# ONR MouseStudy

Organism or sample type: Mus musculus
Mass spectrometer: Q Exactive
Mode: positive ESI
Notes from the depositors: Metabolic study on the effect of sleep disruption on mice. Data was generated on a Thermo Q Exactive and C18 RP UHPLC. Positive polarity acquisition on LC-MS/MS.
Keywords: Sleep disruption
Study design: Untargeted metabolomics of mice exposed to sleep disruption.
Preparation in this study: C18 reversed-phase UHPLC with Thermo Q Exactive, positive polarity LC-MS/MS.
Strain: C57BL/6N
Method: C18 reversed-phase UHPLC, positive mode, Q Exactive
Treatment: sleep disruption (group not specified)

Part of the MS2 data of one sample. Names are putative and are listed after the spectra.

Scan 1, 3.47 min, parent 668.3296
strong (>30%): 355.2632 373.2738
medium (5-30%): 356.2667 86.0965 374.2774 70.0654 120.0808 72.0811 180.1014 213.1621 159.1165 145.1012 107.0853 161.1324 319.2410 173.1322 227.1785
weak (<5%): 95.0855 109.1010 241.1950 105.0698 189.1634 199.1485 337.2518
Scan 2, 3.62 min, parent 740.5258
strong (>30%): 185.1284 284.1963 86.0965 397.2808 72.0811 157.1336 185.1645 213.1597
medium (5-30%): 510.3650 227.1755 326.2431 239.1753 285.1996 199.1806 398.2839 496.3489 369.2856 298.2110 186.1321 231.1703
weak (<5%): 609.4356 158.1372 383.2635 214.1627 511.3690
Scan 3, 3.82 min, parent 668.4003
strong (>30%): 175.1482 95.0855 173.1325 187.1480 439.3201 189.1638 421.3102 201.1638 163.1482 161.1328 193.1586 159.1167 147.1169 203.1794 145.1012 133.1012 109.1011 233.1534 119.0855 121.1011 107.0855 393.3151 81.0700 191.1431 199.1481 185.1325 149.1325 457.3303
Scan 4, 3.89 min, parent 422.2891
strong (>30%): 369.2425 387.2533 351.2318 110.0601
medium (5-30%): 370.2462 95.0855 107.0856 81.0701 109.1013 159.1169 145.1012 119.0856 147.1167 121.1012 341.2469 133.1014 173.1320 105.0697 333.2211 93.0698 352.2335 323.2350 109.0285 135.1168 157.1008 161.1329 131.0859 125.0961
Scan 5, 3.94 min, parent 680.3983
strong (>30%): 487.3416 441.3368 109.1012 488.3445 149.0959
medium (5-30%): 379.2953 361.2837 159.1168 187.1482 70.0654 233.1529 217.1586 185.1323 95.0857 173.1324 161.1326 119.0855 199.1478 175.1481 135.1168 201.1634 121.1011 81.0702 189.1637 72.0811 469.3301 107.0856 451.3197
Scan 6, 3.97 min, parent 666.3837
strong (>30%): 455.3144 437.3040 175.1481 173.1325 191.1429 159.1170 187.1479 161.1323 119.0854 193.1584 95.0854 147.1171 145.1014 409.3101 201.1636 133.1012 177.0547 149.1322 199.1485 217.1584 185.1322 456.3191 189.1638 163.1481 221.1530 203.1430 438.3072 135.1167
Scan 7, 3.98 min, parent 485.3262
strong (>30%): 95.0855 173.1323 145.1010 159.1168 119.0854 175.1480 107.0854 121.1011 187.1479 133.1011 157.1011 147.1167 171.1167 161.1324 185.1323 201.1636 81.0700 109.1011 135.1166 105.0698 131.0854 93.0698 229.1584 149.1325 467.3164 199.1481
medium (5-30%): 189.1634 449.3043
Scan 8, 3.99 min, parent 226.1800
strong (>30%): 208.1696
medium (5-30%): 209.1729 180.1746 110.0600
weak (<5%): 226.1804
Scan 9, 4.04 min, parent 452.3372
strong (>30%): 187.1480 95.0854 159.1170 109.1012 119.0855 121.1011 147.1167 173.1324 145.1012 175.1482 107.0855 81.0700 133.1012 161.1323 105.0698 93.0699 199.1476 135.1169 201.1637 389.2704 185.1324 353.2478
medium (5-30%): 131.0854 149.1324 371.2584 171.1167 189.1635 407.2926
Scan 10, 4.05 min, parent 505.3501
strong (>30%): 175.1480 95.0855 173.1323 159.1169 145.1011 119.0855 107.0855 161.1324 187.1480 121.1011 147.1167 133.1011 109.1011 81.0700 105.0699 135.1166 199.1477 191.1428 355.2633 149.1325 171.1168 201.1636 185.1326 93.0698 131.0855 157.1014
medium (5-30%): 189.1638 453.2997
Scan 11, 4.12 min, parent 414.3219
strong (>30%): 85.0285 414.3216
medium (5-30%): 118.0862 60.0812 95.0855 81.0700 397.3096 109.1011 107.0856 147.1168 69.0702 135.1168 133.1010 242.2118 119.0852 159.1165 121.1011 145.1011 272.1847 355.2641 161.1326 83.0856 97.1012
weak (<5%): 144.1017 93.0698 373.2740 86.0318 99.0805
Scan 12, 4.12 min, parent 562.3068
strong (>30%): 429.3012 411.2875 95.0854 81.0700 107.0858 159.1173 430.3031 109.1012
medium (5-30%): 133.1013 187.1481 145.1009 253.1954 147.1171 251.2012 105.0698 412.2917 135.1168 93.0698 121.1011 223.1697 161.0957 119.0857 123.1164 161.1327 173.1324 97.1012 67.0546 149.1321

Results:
1 (668.3296): Ion C30H54NO13S+, likely [M+NH4]+ of C30H50O13S; structure open. Likely class: Steroids and steroid derivatives.
Annotated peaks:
- 373.2738 C24H37O3+
- 355.2632 C24H35O2+
- 337.2518 C24H33O+
- 319.2410 C24H31+
- 241.1950 C18H25+
- 227.1785 C17H23+
- 199.1485 C15H19+
- 189.1634 C14H21+
- 180.1014 C10H14NO2+
- 173.1322 C13H17+
- 161.1324 C12H17+
- 159.1165 C12H15+
- 145.1012 C11H13+
- 109.1010 C8H13+
- 107.0853 C8H11+
- 105.0698 C8H9+
- 95.0855 C7H11+
2 (740.5258): Ion C37H70N7O8+, likely [M+H]+ of C37H69N7O8; structure open. Likely class: Carboxylic acids and derivatives. (p = 0.99).
Annotated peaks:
- 510.3650 C26H48N5O5+
- 496.3489 C25H46N5O5+
- 369.2856 C19H37N4O3+
- 326.2431 C17H32N3O3+
- 284.1963 C14H26N3O3+
- 239.1753 C13H23N2O2+
- 231.1703 C11H23N2O3+
- 227.1755 C12H23N2O2+
- 213.1597 C11H21N2O2+
- 199.1806 C11H23N2O+
- 185.1645 C10H21N2O+
- 185.1284 C9H17N2O2+
- 157.1336 C8H17N2O+
- 86.0965 C5H12N+
- 72.0811 C4H10N+
3 (668.4003): Ion C35H58NO11+, likely [M+NH4]+ of C35H54O11; structure open.
Annotated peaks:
- 457.3303 C29H45O4+
- 439.3201 C29H43O3+
- 393.3151 C28H41O+
- 233.1534 C15H21O2+
- 203.1794 C15H23+
- 201.1638 C15H21+
- 199.1481 C15H19+
- 193.1586 C13H21O+
- 191.1431 C13H19O+
- 189.1638 C14H21+
- 187.1480 C14H19+
- 185.1325 C14H17+
- 175.1482 C13H19+
- 173.1325 C13H17+
- 163.1482 C12H19+
- 161.1328 C12H17+
- 159.1167 C12H15+
- 149.1325 C11H17+
- 147.1169 C11H15+
- 145.1012 C11H13+
- 133.1012 C10H13+
- 119.0855 C9H11+
- 109.1011 C8H13+
- 107.0855 C8H11+
- 95.0855 C7H11+
- 81.0700 C6H9+
4 (422.2891): The ion is C24H40NO5+. Likely class: Steroids and steroid derivatives. (p = 1.00).
Annotated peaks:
- 387.2533 C24H35O4+ (H2O + NH3 lost)
- 369.2425 C24H33O3+ (2 H2O + NH3 lost)
- 351.2318 C24H31O2+ (H9NO3 lost)
- 341.2469 C23H33O2+ (CH7NO3 lost)
- 333.2211 C24H29O+ (H11NO4 lost)
- 323.2350 C23H31O+ (CH9NO4 lost)
- 173.1320 C13H17+
- 161.1329 C12H17+
- 159.1169 C12H15+
- 157.1008 C12H13+
- 147.1167 C11H15+
- 145.1012 C11H13+
- 135.1168 C10H15+
- 133.1014 C10H13+
- 131.0859 C10H11+
- 125.0961 C8H13O+
- 119.0856 C9H11+
- 109.1013 C8H13+
- 109.0285 C6H5O2+
- 107.0856 C8H11+
- 105.0697 C8H9+
- 95.0855 C7H11+
- 93.0698 C7H9+
- 81.0701 C6H9+
5 (680.3983): The ion is C36H58NO11+.
Annotated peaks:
- 487.3416 C30H47O5+
- 469.3301 C30H45O4+
- 451.3197 C30H43O3+
- 441.3368 C29H45O3+
- 233.1529 C15H21O2+
- 217.1586 C15H21O+
- 201.1634 C15H21+
- 199.1478 C15H19+
- 189.1637 C14H21+
- 187.1482 C14H19+
- 185.1323 C14H17+
- 175.1481 C13H19+
- 173.1324 C13H17+
- 161.1326 C12H17+
- 159.1168 C12H15+
- 149.0959 C10H13O+
- 135.1168 C10H15+
- 119.0855 C9H11+
- 109.1012 C8H13+
- 107.0856 C8H11+
- 95.0857 C7H11+
- 81.0702 C6H9+
6 (666.3837): The ion is C35H56NO11+.
Annotated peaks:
- 455.3144 C29H43O4+
- 437.3040 C29H41O3+
- 409.3101 C28H41O2+
- 221.1530 C14H21O2+
- 217.1584 C15H21O+
- 203.1430 C14H19O+
- 201.1636 C15H21+
- 199.1485 C15H19+
- 193.1584 C13H21O+
- 191.1429 C13H19O+
- 189.1638 C14H21+
- 187.1479 C14H19+
- 185.1322 C14H17+
- 177.0547 C10H9O3+
- 175.1481 C13H19+
- 173.1325 C13H17+
- 163.1481 C12H19+
- 161.1323 C12H17+
- 159.1170 C12H15+
- 149.1322 C11H17+
- 147.1171 C11H15+
- 145.1014 C11H13+
- 135.1167 C10H15+
- 133.1012 C10H13+
- 119.0854 C9H11+
- 95.0854 C7H11+
7 (485.3262): Level 3: related to the [M+H]+ ion of 3-O-Acetyl-16alpha-hydroxytrametenolic acid, CC(=O)OC1CCC2(C)C3=C(CCC2C1(C)C)C1(C)CC(O)C(C(CCC=C(C)C)C(=O)O)C1(C)CC3, with -C2H6 (-30.0470 Da). Likely C30H44O5, observed as [M+H]+. Treat the relationship as a lead only.
Annotated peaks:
- 201.1636 C15H21+
- 199.1481 C15H19+
- 189.1634 C14H21+
- 187.1479 C14H19+
- 185.1323 C14H17+
- 175.1480 C13H19+
- 173.1323 C13H17+
- 171.1167 C13H15+
- 161.1324 C12H17+
- 159.1168 C12H15+
- 157.1011 C12H13+
- 149.1325 C11H17+
- 147.1167 C11H15+
- 145.1010 C11H13+
- 135.1166 C10H15+
- 133.1011 C10H13+
- 131.0854 C10H11+
- 119.0854 C9H11+
- 109.1011 C8H13+
- 107.0854 C8H11+
- 105.0698 C8H9+
- 95.0855 C7H11+
- 93.0698 C7H9+
- 81.0700 C6H9+
8 (226.1800): The ion is C13H24NO2+. (p = 0.99).
Annotated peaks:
- 226.1804 precursor
- 208.1696 C13H22NO+ (H2O lost)
- 180.1746 C12H22N+ (CH2O2 lost)
- 110.0600 C6H8NO+
9 (452.3372): The ion is C26H46NO5+. (p = 0.99).
Annotated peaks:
- 389.2704 C24H37O4+ (C2H9NO lost)
- 371.2584 C24H35O3+ (C2H11NO2 lost)
- 353.2478 C24H33O2+ (C2H13NO3 lost)
- 201.1637 C15H21+
- 199.1476 C15H19+
- 189.1635 C14H21+
- 187.1480 C14H19+
- 185.1324 C14H17+
- 175.1482 C13H19+
- 173.1324 C13H17+
- 171.1167 C13H15+
- 161.1323 C12H17+
- 159.1170 C12H15+
- 149.1324 C11H17+
- 147.1167 C11H15+
- 145.1012 C11H13+
- 135.1169 C10H15+
- 133.1012 C10H13+
- 131.0854 C10H11+
- 119.0855 C9H11+
- 109.1012 C8H13+
- 107.0855 C8H11+
- 105.0698 C8H9+
- 95.0854 C7H11+
- 93.0699 C7H9+
- 81.0700 C6H9+
10 (505.3501): Ion C30H49O6+, likely [M+H]+ of C30H48O6; structure open. Likely class: Prenol lipids.
Structure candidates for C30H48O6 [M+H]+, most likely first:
- Myrianthic acid, CC1CCC2(C(=O)O)CCC3(C)C(=CCC4C5(C)CC(O)C(O)C(C)(CO)C5CCC43C)C2C1(C)O, p=0.11
- 1,2,3,19-Tetrahydroxyurs-12-en-28-oic acid, CC1CCC2(C(=O)O)CCC3(C)C(=CCC4C5(C)C(O)C(O)C(O)C(C)(C)C5CCC43C)C2C1(C)O, p=0.03
- something else, p=0.86
Annotated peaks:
- 453.2997 C29H41O4+ (CH8O2 lost)
- 355.2633 C24H35O2+
- 201.1636 C15H21+
- 199.1477 C15H19+
- 191.1428 C13H19O+
- 189.1638 C14H21+
- 187.1480 C14H19+
- 185.1326 C14H17+
- 175.1480 C13H19+
- 173.1323 C13H17+
- 171.1168 C13H15+
- 161.1324 C12H17+
- 159.1169 C12H15+
- 157.1014 C12H13+
- 149.1325 C11H17+
- 147.1167 C11H15+
- 145.1011 C11H13+
- 135.1166 C10H15+
- 133.1011 C10H13+
- 131.0855 C10H11+
- 119.0855 C9H11+
- 109.1011 C8H13+
- 107.0855 C8H11+
- 105.0699 C8H9+
- 95.0855 C7H11+
- 93.0698 C7H9+
- 81.0700 C6H9+
11 (414.3219): Fragments are those of a acylcarnitine. Mass fits CAR 16:1;O, C23H43NO5, as [M+H]+.
Annotated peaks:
- 414.3216 precursor
- 272.1847 C14H26NO4+
- 242.2118 C14H28NO2+
- 161.1326 C12H17+
- 159.1165 C12H15+
- 147.1168 C11H15+
- 145.1011 C11H13+
- 144.1017 C7H14NO2+
- 135.1168 C10H15+
- 133.1010 C10H13+
- 119.0852 C9H11+
- 118.0862 C5H12NO2+
- 109.1011 C8H13+
- 107.0856 C8H11+
- 99.0805 C6H11O+
- 97.1012 C7H13+
- 95.0855 C7H11+
- 93.0698 C7H9+
- 85.0285 C4H5O2+
- 83.0856 C6H11+
- 81.0700 C6H9+
- 69.0702 C5H9+
- 60.0812 C3H10N+
12 (562.3068): The ion is C27H48NO9S+.
Annotated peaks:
- 429.3012 C24H45O4S+
- 253.1954 C19H25+
- 251.2012 C16H27O2+
- 223.1697 C14H23O2+
- 187.1481 C14H19+
- 173.1324 C13H17+
- 161.1327 C12H17+
- 161.0957 C11H13O+
- 159.1173 C12H15+
- 149.1321 C11H17+
- 147.1171 C11H15+
- 145.1009 C11H13+
- 135.1168 C10H15+
- 133.1013 C10H13+
- 123.1164 C9H15+
- 119.0857 C9H11+
- 109.1012 C8H13+
- 107.0858 C8H11+
- 105.0698 C8H9+
- 97.1012 C7H13+
- 95.0854 C7H11+
- 93.0698 C7H9+
- 81.0700 C6H9+
- 67.0546 C5H7+
